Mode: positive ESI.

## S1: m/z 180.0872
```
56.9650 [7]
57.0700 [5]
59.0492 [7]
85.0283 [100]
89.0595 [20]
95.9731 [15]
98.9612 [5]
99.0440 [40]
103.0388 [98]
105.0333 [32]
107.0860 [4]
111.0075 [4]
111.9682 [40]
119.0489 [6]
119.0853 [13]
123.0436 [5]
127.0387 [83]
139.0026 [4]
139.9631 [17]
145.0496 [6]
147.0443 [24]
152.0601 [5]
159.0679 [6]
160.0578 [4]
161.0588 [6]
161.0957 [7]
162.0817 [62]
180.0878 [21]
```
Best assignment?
Likely formula C6H10O5 ([M+NH4]+, ion C6H14NO5+). (p = 0.99). Eluted at 116 s.
Ranked candidates for C6H10O5 [M+NH4]+: Meglutol, CC(O)(CC(=O)O)CC(=O)O: 13%; 3-Hydroxyadipic acid, O=C(O)CCC(O)CC(=O)O: 4%; none of these: 83%
Annotated peaks: 57.0700 C4H9+; 59.0492 C3H7O+; 85.0283 C4H5O2+ (loss of C2H9NO3); 89.0595 C4H9O2+ (loss of C2H5NO3); 99.0440 C5H7O2+ (loss of CH7NO3); 103.0388 C4H7O3+ (loss of C2H7NO2); 127.0387 C6H7O3+ (loss of 2 H2O + NH3); 145.0496 C6H9O4+ (loss of H2O + NH3); 180.0878 precursor

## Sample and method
The study covers: Aspergillaceae sp., Meruliaceae sp.
Acquired on: Q Exactive Plus
Preparation in this study: Swabs extracted in ethanol, dried and reconstituted in 5% acetonitrile/water with 0.1% formic acid; wood shavings (20 mg) extracted in 50/50 methanol/water overnight; reversed-phase LC-MS/MS on Q Exactive Plus.
Sample: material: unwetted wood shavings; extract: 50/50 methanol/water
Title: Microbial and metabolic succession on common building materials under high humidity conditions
